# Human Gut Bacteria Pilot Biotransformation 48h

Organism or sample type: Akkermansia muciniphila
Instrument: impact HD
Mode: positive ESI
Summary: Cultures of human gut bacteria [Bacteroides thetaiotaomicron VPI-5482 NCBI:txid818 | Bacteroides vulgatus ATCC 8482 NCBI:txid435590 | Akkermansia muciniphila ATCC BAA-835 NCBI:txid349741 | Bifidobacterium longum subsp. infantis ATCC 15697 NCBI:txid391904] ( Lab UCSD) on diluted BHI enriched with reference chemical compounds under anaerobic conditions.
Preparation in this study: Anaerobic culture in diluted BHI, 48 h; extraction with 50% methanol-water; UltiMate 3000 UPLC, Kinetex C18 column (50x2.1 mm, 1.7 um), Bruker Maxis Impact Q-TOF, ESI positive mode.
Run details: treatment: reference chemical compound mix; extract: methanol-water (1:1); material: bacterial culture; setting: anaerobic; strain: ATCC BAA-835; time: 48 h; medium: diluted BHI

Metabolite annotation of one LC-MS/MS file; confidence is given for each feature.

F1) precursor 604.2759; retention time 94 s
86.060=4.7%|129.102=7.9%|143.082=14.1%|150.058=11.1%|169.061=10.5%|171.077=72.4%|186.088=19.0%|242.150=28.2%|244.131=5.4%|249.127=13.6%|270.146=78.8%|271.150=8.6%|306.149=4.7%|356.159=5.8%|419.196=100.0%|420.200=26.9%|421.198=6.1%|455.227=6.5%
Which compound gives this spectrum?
Ion C24H42N7O9S+, likely [M+H]+ of C24H41N7O9S; structure open. Likely class: Carboxylic acids and derivatives. (p = 0.96).
Annotated peaks: 86.060 C4H8NO+; 143.082 C6H11N2O2+; 150.058 C5H12NO2S+; 169.061 C7H9N2O3+; 171.077 C7H11N2O3+; 186.088 C7H12N3O3+; 242.150 C11H20N3O3+; 244.131 C11H14N7+; 356.159 C11H26N5O6S+; 419.196 C17H31N4O6S+
Candidates for C24H41N7O9S [M+H]+, with the chance of each: CSCCC(NC(=O)C(NC(=O)CNC(=O)C1CC(O)CN1C(=O)C(CCC(N)=O)NC(=O)CN)C(C)C)C(=O)O (in silico), p=19%; other, p=81%

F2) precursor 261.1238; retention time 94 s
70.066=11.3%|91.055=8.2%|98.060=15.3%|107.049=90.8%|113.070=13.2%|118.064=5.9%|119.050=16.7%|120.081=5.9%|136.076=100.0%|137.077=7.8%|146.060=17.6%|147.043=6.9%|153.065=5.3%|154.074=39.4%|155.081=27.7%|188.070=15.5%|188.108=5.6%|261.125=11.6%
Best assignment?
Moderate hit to cyclo(tyrosyl-prolyl), O=C1C(Cc2ccc(O)cc2)N=C(O)C2CCCN12; C14H16N2O3 as [M+H]+. The formula is firmer than the structure.
Annotated peaks: 91.055 C7H7+; 98.060 C5H8NO+; 107.049 C7H7O+; 113.070 C5H9N2O+; 119.050 C8H7O+; 136.076 C8H10NO+; 154.074 C7H10N2O2+•; 155.081 C7H11N2O2+; 188.108 C12H14NO+ (loss of C2H3NO2); 261.125 C14H17N2O3+ precursor

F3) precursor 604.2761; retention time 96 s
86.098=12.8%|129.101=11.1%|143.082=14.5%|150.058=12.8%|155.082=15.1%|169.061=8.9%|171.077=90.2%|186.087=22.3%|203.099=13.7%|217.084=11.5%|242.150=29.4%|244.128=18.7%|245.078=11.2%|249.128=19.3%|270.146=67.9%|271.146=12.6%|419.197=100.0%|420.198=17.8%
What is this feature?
Ion C24H42N7O9S+, likely [M+H]+ of C24H41N7O9S; structure open. Likely class: Carboxylic acids and derivatives. (p = 0.91).
Annotated peaks: 143.082 C6H11N2O2+; 150.058 C5H12NO2S+; 155.082 C7H11N2O2+; 169.061 C7H9N2O3+; 171.077 C7H11N2O3+; 186.087 C7H12N3O3+; 217.084 C9H9N6O+; 242.150 C11H20N3O3+; 249.128 C18H17O+; 270.146 C13H16N7+; 271.146 C11H21N5OS+•; 419.197 C17H31N4O6S+
Candidates for C24H41N7O9S [M+H]+, with the chance of each: CSCCC(NC(=O)C(NC(=O)CNC(=O)C1CC(O)CN1C(=O)C(CCC(N)=O)NC(=O)CN)C(C)C)C(=O)O (in silico), p=19%; other, p=81%

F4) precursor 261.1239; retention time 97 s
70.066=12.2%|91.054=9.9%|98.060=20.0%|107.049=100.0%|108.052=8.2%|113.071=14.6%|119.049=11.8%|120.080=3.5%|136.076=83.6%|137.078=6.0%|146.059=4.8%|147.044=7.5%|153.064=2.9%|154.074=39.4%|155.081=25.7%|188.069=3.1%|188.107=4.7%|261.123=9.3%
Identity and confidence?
Level 2: cyclo(tyrosyl-prolyl) | C14H16N2O3 | [M+H]+ | O=C1C(Cc2ccc(O)cc2)N=C(O)C2CCCN12.
Annotated peaks: 70.066 C4H8N+ pyrrolinium (proline/pyrrolidine immonium); 91.054 C7H7+ benzyl/tropylium; 98.060 C5H8NO+; 107.049 C7H7O+ hydroxybenzyl; 113.071 C5H9N2O+; 119.049 C8H7O+; 136.076 C8H10NO+ tyrosine immonium; 147.044 C9H7O2+; 154.074 C7H10N2O2+•; 155.081 C7H11N2O2+ (piece *C1N=C(O)C2CCCN2C1=O); 188.107 C12H14NO+ (loss of C2H3NO2); 261.123 C14H17N2O3+ precursor

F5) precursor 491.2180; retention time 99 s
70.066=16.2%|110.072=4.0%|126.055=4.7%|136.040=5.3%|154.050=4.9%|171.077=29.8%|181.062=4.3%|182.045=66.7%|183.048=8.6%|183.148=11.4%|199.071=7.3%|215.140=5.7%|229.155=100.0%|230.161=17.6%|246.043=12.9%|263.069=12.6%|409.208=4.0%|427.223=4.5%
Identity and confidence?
Ion C20H35N4O8S+, likely [M+H]+ of C20H34N4O8S; structure open. Likely class: Polypeptides. (p = 0.97).
Annotated peaks: 70.066 C4H8N+; 126.055 C6H8NO2+; 136.040 C7H6NO2+; 154.050 C7H8NO3+; 171.077 C7H11N2O3+; 181.062 C8H9N2O3+; 182.045 C8H8NO4+; 183.148 C10H19N2O+; 199.071 C8H11N2O4+; 215.140 C10H19N2O3+; 229.155 C11H21N2O3+; 263.069 C15H9N3O2+•; 409.208 C19H29N4O6+ (loss of CH6O2S)

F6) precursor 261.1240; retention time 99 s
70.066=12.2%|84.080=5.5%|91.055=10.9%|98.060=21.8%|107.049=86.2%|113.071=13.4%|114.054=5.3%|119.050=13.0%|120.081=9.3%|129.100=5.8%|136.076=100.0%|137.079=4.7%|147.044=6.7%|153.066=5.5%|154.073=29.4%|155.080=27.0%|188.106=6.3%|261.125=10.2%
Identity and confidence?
[M+H]+ of C14H16N2O3: cyclo(tyrosyl-prolyl), O=C1NC(Cc2ccc(O)cc2)C(=O)N2CCCC12, or an isomer much like it. (p = 0.93).
Annotated peaks: 70.066 C4H8N+; 84.080 C5H10N+; 91.055 C7H7+; 98.060 C5H8NO+; 107.049 C7H7O+; 113.071 C5H9N2O+; 119.050 C8H7O+; 120.081 C8H10N+; 136.076 C8H10NO+; 147.044 C9H7O2+; 153.066 C7H9N2O2+; 154.073 C7H10N2O2+•; 261.125 C14H17N2O3+ precursor
Candidates for C14H16N2O3 [M+H]+, with the chance of each: cyclo(tyrosyl-prolyl), O=C1NC(Cc2ccc(O)cc2)C(=O)N2CCCC12, p=93%; other, p=7%

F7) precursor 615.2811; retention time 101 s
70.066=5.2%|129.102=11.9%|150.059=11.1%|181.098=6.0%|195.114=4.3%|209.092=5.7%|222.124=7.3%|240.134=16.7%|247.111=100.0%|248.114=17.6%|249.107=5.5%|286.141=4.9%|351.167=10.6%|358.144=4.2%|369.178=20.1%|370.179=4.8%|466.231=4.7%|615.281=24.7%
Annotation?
Ion C26H43N6O9S+, likely [M+H]+ of C26H42N6O9S; structure open. Likely class: Polypeptides. (p = 0.93).
Annotated peaks: 70.066 C4H8N+; 150.059 C5H12NO2S+; 181.098 C9H13N2O2+; 195.114 C10H15N2O2+; 209.092 C10H13N2O3+; 222.124 C11H16N3O2+; 240.134 C11H18N3O3+; 249.107 C13H17N2OS+; 351.167 C16H23N4O5+; 369.178 C16H25N4O6+; 466.231 C21H32N5O7+; 615.281 C26H43N6O9S+ precursor
Candidates for C26H42N6O9S [M+H]+, with the chance of each: CSCCC(NC(=O)C1CCCN1C(=O)C(CCC(=O)O)NC(=O)C(CCCCN)NC(=O)C1CCC(=O)N1)C(=O)O (in silico), p=23%; other, p=77%

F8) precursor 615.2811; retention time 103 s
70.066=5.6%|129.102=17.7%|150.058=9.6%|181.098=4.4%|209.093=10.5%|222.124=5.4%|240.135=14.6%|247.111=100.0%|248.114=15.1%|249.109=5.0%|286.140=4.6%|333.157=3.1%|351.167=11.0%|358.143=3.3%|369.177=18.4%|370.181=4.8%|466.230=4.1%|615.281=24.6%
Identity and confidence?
Ion C26H43N6O9S+, likely [M+H]+ of C26H42N6O9S; structure open. Likely class: Polypeptides. (p = 0.93).
Annotated peaks: 70.066 C4H8N+; 150.058 C5H12NO2S+; 181.098 C9H13N2O2+; 209.093 C10H13N2O3+; 222.124 C11H16N3O2+; 240.135 C11H18N3O3+; 286.140 C12H20N3O5+; 351.167 C16H23N4O5+; 369.177 C16H25N4O6+; 466.230 C21H32N5O7+; 615.281 C26H43N6O9S+ precursor
Candidates for C26H42N6O9S [M+H]+, with the chance of each: CSCCC(NC(=O)C1CCCN1C(=O)C(CCC(=O)O)NC(=O)C(CCCCN)NC(=O)C1CCC(=O)N1)C(=O)O (in silico), p=23%; other, p=77%

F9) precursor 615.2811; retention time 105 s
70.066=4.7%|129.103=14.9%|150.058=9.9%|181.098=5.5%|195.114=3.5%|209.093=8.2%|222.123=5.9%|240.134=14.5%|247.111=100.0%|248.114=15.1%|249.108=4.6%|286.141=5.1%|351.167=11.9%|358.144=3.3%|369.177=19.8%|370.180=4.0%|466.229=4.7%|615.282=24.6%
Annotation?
Ion C26H43N6O9S+, likely [M+H]+ of C26H42N6O9S; structure open. Likely class: Polypeptides. (p = 0.94).
Annotated peaks: 70.066 C4H8N+; 150.058 C5H12NO2S+; 181.098 C9H13N2O2+; 209.093 C10H13N2O3+; 222.123 C11H16N3O2+; 240.134 C11H18N3O3+; 249.108 C9H17N2O6+; 351.167 C16H23N4O5+; 369.177 C16H25N4O6+; 466.229 C21H32N5O7+; 615.282 C26H43N6O9S+ precursor
Candidates for C26H42N6O9S [M+H]+, with the chance of each: CSCCC(NC(=O)C1CCCN1C(=O)C(CCC(=O)O)NC(=O)C(CCCCN)NC(=O)C1CCC(=O)N1)C(=O)O (in silico), p=23%; other, p=77%

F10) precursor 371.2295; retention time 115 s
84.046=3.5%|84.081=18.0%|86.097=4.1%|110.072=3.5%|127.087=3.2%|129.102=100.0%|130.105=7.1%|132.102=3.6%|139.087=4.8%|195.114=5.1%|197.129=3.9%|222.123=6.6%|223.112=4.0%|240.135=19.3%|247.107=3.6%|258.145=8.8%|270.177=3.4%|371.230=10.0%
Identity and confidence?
The ion is C17H31N4O5+. (p = 1.00).
Annotated peaks: 84.081 C5H10N+; 86.097 C5H12N+; 139.087 C7H11N2O+; 240.135 C11H18N3O3+; 258.145 C11H20N3O4+; 371.230 C17H31N4O5+ precursor
Candidates, with the chance of each: Glu-Lys-Leu, CC(C)CC(NC(=O)C(CCCCN)NC(=O)C(N)CCC(=O)O)C(=O)O as [M+H-H2O]+, p=6%; CC(C)CC(NC(=O)C(CCCCN)NC(=O)C1CCC(=O)N1)C(=O)O as [M+H]+ (in silico), p=4%; Glu-Lys-Ile, CCC(C)C(NC(=O)C(CCCCN)NC(=O)C(N)CCC(=O)O)C(=O)O as [M+H-H2O]+, p=4%; other, p=86%

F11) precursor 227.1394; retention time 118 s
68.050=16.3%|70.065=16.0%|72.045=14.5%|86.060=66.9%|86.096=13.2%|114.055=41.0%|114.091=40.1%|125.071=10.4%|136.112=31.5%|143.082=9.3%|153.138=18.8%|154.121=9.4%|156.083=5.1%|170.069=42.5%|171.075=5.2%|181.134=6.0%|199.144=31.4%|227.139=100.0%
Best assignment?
Tentative: cyclo(L-Leu-L-4-Hyp) (C11H18N2O3, [M+H]+), CC(C)CC1NC(=O)C2CC(O)CN2C1=O, or a close isomer. (Organic acids and derivatives / Carboxylic acids and derivatives).
Annotated peaks: 68.050 C4H6N+; 70.065 C4H8N+; 72.045 C3H6NO+; 86.060 C4H8NO+; 86.096 C5H12N+; 114.055 C5H8NO2+; 114.091 C6H12NO+; 136.112 C9H14N+ (loss of C2H5NO3); 143.082 C6H11N2O2+ (loss of C5H8O); 153.138 C9H17N2+ (loss of C2H2O3); 170.069 C7H10N2O3+•; 181.134 C10H17N2O+ (loss of CH2O2); 199.144 C10H19N2O2+ (loss of CO); 227.139 C11H19N2O3+ precursor

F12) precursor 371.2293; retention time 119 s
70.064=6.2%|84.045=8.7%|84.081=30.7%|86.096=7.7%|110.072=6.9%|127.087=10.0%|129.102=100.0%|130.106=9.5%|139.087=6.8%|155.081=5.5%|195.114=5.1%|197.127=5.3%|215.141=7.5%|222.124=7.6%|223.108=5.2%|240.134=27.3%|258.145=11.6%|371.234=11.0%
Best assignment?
The ion is C17H31N4O5+. (p = 1.00).
Annotated peaks: 70.064 C4H8N+; 84.045 C4H6NO+; 84.081 C5H10N+; 86.096 C5H12N+; 110.072 C5H8N3+; 127.087 C6H11N2O+; 139.087 C7H11N2O+; 155.081 C7H11N2O2+; 195.114 C10H15N2O2+; 222.124 C11H16N3O2+; 223.108 C11H15N2O3+; 240.134 C11H18N3O3+; 258.145 C11H20N3O4+; 371.234 C17H31N4O5+ precursor
Candidates, with the chance of each: Glu-Lys-Leu, CC(C)CC(NC(=O)C(CCCCN)NC(=O)C(N)CCC(=O)O)C(=O)O as [M+H-H2O]+, p=6%; CC(C)CC(NC(=O)C(CCCCN)NC(=O)C1CCC(=O)N1)C(=O)O as [M+H]+ (in silico), p=4%; Glu-Lys-Ile, CCC(C)C(NC(=O)C(CCCCN)NC(=O)C(N)CCC(=O)O)C(=O)O as [M+H-H2O]+, p=4%; other, p=86%

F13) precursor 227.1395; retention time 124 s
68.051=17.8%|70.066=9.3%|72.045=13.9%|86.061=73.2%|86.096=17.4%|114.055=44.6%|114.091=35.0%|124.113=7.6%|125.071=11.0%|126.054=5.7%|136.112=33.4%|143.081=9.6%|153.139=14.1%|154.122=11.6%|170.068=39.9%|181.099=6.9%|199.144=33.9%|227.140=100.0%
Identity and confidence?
Level 3: C11H18N2O3 | [M+H]+ | cyclo(L-Leu-L-4-Hyp) or isomer | CC(C)CC1NC(=O)C2CC(O)CN2C1=O. Compound class: Organic acids and derivatives / Carboxylic acids and derivatives.
Annotated peaks: 68.051 C4H6N+; 72.045 C3H6NO+; 86.061 C4H8NO+; 86.096 C5H12N+; 114.055 C5H8NO2+; 114.091 C6H12NO+; 124.113 C8H14N+; 136.112 C9H14N+ (loss of C2H5NO3); 143.081 C6H11N2O2+ (loss of C5H8O); 153.139 C9H17N2+ (loss of C2H2O3); 154.122 C9H16NO+ (loss of C2H3NO2); 170.068 C7H10N2O3+•; 199.144 C10H19N2O2+ (loss of CO); 227.140 C11H19N2O3+ precursor

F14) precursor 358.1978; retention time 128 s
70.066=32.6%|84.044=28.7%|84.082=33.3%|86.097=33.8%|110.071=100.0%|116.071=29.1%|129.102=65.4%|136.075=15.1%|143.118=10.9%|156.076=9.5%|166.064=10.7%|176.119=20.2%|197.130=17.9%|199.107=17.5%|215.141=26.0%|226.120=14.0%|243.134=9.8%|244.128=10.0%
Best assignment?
Ion C16H28N3O6+, likely [M+H]+ of C16H27N3O6; structure open. Likely class: Carboxylic acids and derivatives. (p = 0.98).
Annotated peaks: 70.066 C4H8N+; 84.044 C4H6NO+; 84.082 C5H10N+; 86.097 C5H12N+; 110.071 C5H8N3+; 116.071 C5H10NO2+; 143.118 C7H15N2O+; 166.064 C9H10O3+•; 176.119 C10H14N3+; 199.107 C9H15N2O3+; 226.120 C10H16N3O3+; 243.134 C11H19N2O4+

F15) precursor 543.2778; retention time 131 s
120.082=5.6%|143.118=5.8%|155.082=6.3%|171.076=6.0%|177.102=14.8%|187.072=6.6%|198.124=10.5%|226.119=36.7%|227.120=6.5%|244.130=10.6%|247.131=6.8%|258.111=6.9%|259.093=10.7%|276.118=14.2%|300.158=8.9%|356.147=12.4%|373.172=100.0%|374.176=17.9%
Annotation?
Ion C23H39N6O9+, likely [M+H]+ of C23H38N6O9; structure open. (p = 0.92).
Annotated peaks: 120.082 C8H10N+; 143.118 C7H15N2O+; 155.082 C7H11N2O2+; 177.102 C10H13N2O+; 187.072 C7H11N2O4+; 198.124 C9H16N3O2+; 226.119 C10H16N3O3+; 244.130 C10H18N3O4+; 247.131 C11H15N6O+; 259.093 C10H15N2O6+; 276.118 C10H18N3O6+; 356.147 C17H24O8+•; 373.172 C15H25N4O7+

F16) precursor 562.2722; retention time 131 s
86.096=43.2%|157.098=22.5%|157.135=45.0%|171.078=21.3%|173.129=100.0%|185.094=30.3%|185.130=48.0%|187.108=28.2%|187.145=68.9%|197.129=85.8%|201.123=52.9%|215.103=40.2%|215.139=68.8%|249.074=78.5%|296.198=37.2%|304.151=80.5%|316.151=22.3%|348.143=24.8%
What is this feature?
Ion C23H40N5O11+, likely [M+H]+ of C23H39N5O11; structure open. Likely class: Carboxylic acids and derivatives. (p = 0.93).
Annotated peaks: 86.096 C5H12N+; 157.098 C7H13N2O2+; 157.135 C8H17N2O+; 171.078 C7H11N2O3+; 173.129 C8H17N2O2+; 185.130 C9H17N2O2+; 187.108 C8H15N2O3+; 187.145 C9H19N2O2+; 197.129 C10H17N2O2+; 201.123 C9H17N2O3+; 215.103 C9H15N2O4+; 215.139 C10H19N2O3+; 296.198 C15H26N3O3+; 304.151 C12H22N3O6+; 316.151 C13H22N3O6+; 348.143 C15H24O9+•

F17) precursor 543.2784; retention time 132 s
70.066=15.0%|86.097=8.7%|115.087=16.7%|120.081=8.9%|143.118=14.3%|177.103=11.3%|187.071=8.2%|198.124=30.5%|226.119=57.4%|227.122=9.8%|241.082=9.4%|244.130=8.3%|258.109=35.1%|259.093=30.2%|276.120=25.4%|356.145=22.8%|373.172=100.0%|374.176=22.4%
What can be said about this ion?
Ion C23H39N6O9+, likely [M+H]+ of C23H38N6O9; structure open. (p = 0.96).
Annotated peaks: 70.066 C4H8N+; 86.097 C5H12N+; 115.087 C5H11N2O+; 120.081 C8H10N+; 143.118 C7H15N2O+; 177.103 C10H13N2O+; 187.071 C7H11N2O4+; 198.124 C9H16N3O2+; 226.119 C10H16N3O3+; 241.082 C10H13N2O5+; 244.130 C10H18N3O4+; 258.109 C10H16N3O5+; 276.120 C10H18N3O6+; 373.172 C15H25N4O7+
Candidates for C23H38N6O9 [M+H]+, with the chance of each: CCC(C)C(NC(=O)CN)C(=O)N1CCCC1C(=O)NC(CCC(N)=O)C(=O)NC(CCC(=O)O)C(=O)O (in silico), p=12%; CC(C)CC(NC(=O)CN)C(=O)N1CCCC1C(=O)NC(CCC(N)=O)C(=O)NC(CCC(=O)O)C(=O)O (in silico), p=9%; other, p=79%

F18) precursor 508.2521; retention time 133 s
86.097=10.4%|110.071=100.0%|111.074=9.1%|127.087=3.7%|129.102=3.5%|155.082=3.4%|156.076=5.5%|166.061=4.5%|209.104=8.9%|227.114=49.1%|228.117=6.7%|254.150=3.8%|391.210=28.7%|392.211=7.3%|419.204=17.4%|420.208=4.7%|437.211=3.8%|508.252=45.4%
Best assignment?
Ion C22H34N7O7+, likely [M+H]+ of C22H33N7O7; structure open. Likely class: Polypeptides. (p = 0.92).
Annotated peaks: 86.097 C5H12N+; 110.071 C5H8N3+; 156.076 C6H10N3O2+; 166.061 C7H8N3O2+; 209.104 C9H13N4O2+; 227.114 C9H15N4O3+; 391.210 C18H27N6O4+; 419.204 C19H27N6O5+ (loss of C3H7NO2); 508.252 C22H34N7O7+ precursor
Candidates for C22H33N7O7 [M+H]+, with the chance of each: CCC(C)C(NC(=O)CNC(=O)C1CCC(=O)N1)C(=O)NC(Cc1cnc[nH]1)C(=O)NC(C)C(=O)O (in silico), p=21%; other, p=79%

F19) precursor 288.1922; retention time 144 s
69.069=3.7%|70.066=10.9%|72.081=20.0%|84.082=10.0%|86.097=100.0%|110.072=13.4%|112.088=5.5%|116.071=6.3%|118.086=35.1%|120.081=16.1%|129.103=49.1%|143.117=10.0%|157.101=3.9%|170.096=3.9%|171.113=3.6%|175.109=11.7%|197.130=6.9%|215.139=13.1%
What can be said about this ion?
Ion C13H26N3O4+, likely [M+H]+ of C13H25N3O4; structure open. (p = 0.97).
Annotated peaks: 70.066 C4H8N+; 72.081 C4H10N+; 86.097 C5H12N+; 110.072 C5H8N3+; 116.071 C5H10NO2+; 118.086 C5H12NO2+; 120.081 C8H10N+; 143.117 C7H15N2O+; 215.139 C10H19N2O3+ (loss of C3H7NO)
Candidates for C13H25N3O4 [M+H]+, with the chance of each: Ile-Gly-Val, CCC(C)C(N)C(=O)NCC(=O)NC(C(=O)O)C(C)C, p=14%; other, p=86%

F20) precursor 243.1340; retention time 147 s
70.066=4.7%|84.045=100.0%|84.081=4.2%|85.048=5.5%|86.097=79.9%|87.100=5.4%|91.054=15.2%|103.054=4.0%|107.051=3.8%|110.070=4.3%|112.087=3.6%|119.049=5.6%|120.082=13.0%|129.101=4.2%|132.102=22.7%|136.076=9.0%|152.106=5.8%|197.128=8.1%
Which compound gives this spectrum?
The ion is C11H19N2O4+. Likely class: Carboxylic acids and derivatives. (p = 1.00).
Annotated peaks: 84.045 C4H6NO+; 84.081 C5H10N+; 86.097 C5H12N+; 91.054 C7H7+; 119.049 C8H7O+; 120.082 C8H10N+; 132.102 C6H14NO2+; 136.076 C8H10NO+; 152.106 C9H14NO+ (loss of C2H5NO3); 197.128 C10H17N2O2+ (loss of CH2O2)

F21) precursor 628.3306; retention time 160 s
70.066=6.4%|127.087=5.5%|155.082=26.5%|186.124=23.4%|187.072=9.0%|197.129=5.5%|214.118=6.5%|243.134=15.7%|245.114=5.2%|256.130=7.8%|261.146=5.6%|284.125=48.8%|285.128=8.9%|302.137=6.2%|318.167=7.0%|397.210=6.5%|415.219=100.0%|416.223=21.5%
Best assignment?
Ion C27H46N7O10+, likely [M+H]+ of C27H45N7O10; structure open. (p = 0.98).
Annotated peaks: 70.066 C4H8N+; 127.087 C6H11N2O+; 155.082 C7H11N2O2+; 186.124 C8H16N3O2+; 197.129 C10H17N2O2+; 214.118 C9H16N3O3+; 243.134 C11H19N2O4+; 261.146 C12H17N6O+; 302.137 C13H16N7O2+; 415.219 C18H31N4O7+
Candidates for C27H45N7O10 [M+H]+, with the chance of each: CCC(C)C(NC(=O)C(CCC(=O)O)NC(=O)CNC(=O)C1CCCN1C(=O)C(NC(=O)C(N)CC(N)=O)C(C)C)C(=O)O (in silico), p=8%; CC(C)CC(NC(=O)C(CCC(=O)O)NC(=O)CNC(=O)C1CCCN1C(=O)C(NC(=O)C(N)CC(N)=O)C(C)C)C(=O)O (in silico), p=3%; other, p=89%

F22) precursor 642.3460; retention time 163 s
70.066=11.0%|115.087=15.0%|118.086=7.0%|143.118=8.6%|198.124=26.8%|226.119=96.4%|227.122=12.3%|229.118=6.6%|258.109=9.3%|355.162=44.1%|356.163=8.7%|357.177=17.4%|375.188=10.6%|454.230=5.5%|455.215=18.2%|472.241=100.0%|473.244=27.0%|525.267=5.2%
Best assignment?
Ion C28H48N7O10+, likely [M+H]+ of C28H47N7O10; structure open. Likely class: Polypeptides. (p = 0.98).
Annotated peaks: 70.066 C4H8N+; 115.087 C5H11N2O+; 118.086 C5H12NO2+; 143.118 C7H15N2O+; 198.124 C9H16N3O2+; 226.119 C10H16N3O3+; 229.118 C10H17N2O4+; 258.109 C10H16N3O5+; 355.162 C15H23N4O6+; 375.188 C15H27N4O7+; 454.230 C20H32N5O7+; 455.215 C20H31N4O8+; 472.241 C20H34N5O8+; 525.267 C23H37N6O8+
Candidates for C28H47N7O10 [M+H]+, with the chance of each: CCC(C)C(NC(=O)CN)C(=O)N1CCCC1C(=O)NC(CCC(N)=O)C(=O)NC(CCC(=O)O)C(=O)NC(C(=O)O)C(C)C (in silico), p=10%; other, p=90%

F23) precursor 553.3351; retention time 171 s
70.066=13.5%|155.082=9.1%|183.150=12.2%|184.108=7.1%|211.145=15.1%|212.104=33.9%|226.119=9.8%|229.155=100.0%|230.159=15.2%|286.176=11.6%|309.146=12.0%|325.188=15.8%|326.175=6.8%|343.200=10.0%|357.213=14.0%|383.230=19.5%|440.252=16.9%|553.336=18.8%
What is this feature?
Ion C26H45N6O7+, likely [M+H]+ of C26H44N6O7; structure open. (p = 0.96).
Annotated peaks: 70.066 C4H8N+; 155.082 C7H11N2O2+; 183.150 C10H19N2O+; 184.108 C8H14N3O2+; 211.145 C11H19N2O2+; 212.104 C9H14N3O3+; 226.119 C10H16N3O3+; 229.155 C11H21N2O3+; 286.176 C13H24N3O4+; 325.188 C15H25N4O4+; 357.213 C16H29N4O5+; 383.230 C18H31N4O5+; 440.252 C20H34N5O6+; 553.336 C26H45N6O7+ precursor

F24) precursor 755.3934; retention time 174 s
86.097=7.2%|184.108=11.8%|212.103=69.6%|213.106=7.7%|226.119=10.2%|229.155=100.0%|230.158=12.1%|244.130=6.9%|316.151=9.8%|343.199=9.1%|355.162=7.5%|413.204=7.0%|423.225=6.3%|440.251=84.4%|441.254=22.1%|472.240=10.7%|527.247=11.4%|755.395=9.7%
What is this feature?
Ion C33H55N8O12+, likely [M+H]+ of C33H54N8O12; structure open. (p = 0.94).
Annotated peaks: 86.097 C5H12N+; 184.108 C8H14N3O2+; 212.103 C9H14N3O3+; 226.119 C10H16N3O3+; 229.155 C11H21N2O3+; 316.151 C13H22N3O6+; 423.225 C20H31N4O6+; 440.251 C20H34N5O6+; 527.247 C22H35N6O9+; 755.395 C33H55N8O12+ precursor

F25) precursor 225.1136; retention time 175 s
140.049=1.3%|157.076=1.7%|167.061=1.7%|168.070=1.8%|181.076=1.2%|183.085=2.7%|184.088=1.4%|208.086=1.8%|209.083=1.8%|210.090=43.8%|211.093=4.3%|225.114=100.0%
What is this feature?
[M+H]+, C13H12N4, Cn1c(N)nc2ncc(-c3ccccc3)cc21, PHIP [level 2].
Annotated peaks: 140.049 C10H6N+ (loss of C3H7N3); 157.076 C10H9N2+ (loss of C3H4N2); 167.061 C11H7N2+ (loss of C2H6N2); 181.076 C12H9N2+ (loss of CH4N2); 184.088 C11H10N3+ (loss of C2H3N); 208.086 C13H10N3+ (loss of NH3); 209.083 C12H9N4+ (loss of CH4); 210.090 C12H10N4+•; 225.114 C13H13N4+ precursor

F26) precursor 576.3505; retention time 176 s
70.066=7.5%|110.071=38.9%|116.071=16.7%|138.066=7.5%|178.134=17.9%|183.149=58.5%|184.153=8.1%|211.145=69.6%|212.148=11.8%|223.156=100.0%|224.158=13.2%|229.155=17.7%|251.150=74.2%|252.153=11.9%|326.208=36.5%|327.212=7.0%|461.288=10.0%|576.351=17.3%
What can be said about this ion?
Ion C28H46N7O6+, likely [M+H]+ of C28H45N7O6; structure open. Likely class: Polypeptides. (p = 0.97).
Annotated peaks: 70.066 C4H8N+; 110.071 C5H8N3+; 116.071 C5H10NO2+; 138.066 C6H8N3O+; 178.134 C10H16N3+; 183.149 C10H19N2O+; 211.145 C11H19N2O2+; 223.156 C11H19N4O+; 229.155 C11H21N2O3+; 251.150 C12H19N4O2+; 326.208 C16H28N3O4+; 461.288 C23H37N6O4+; 576.351 C28H46N7O6+ precursor
Candidates for C28H45N7O6 [M+H]+, with the chance of each: CC(C)CC(NC(=O)C1CCCN1C(=O)C(CC(C)C)NC(=O)C(N)Cc1cnc[nH]1)C(=O)N1CCCC1C(=O)O, p=30%; CC(C)CC(N)C(=O)NC(Cc1cnc[nH]1)C(=O)N1CCCC1C(=O)NC(CC(C)C)C(=O)N1CCCC1C(=O)O (in silico), p=4%; other, p=66%

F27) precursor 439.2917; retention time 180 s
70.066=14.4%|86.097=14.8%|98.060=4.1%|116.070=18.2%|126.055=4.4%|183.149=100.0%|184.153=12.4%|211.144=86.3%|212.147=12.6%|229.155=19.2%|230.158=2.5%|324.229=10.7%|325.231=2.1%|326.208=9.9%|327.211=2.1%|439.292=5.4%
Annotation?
Ion C22H39N4O5+, likely [M+H]+ of C22H38N4O5; structure open. Likely class: Polypeptides. (p = 0.98).
Annotated peaks: 70.066 C4H8N+; 86.097 C5H12N+; 98.060 C5H8NO+; 116.070 C5H10NO2+; 126.055 C6H8NO2+; 183.149 C10H19N2O+; 211.144 C11H19N2O2+; 229.155 C11H21N2O3+; 324.229 C17H30N3O3+; 326.208 C16H28N3O4+; 439.292 C22H39N4O5+ precursor
Candidates for C22H38N4O5 [M+H]+, with the chance of each: CC(C)CC(N)C(=O)N1CCCC1C(=O)NC(CC(C)C)C(=O)N1CCCC1C(=O)O (in silico), p=7%; CCC(C)C(N)C(=O)N1CCCC1C(=O)NC(CC(C)C)C(=O)N1CCCC1C(=O)O (in silico), p=4%; CCC(C)C(NC(=O)C1CCCN1C(=O)C(N)CC(C)C)C(=O)N1CCCC1C(=O)O (in silico), p=3%; other, p=86%

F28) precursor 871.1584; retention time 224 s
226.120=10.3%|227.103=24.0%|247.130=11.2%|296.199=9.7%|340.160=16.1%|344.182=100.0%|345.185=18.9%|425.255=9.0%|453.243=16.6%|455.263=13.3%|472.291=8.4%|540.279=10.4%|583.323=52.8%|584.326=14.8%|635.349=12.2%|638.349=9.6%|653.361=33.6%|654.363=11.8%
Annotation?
No annotation.

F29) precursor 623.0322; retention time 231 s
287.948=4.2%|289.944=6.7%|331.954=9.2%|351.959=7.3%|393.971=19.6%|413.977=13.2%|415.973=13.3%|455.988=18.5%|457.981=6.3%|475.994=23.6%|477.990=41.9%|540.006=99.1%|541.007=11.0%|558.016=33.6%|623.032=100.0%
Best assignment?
Not annotated.
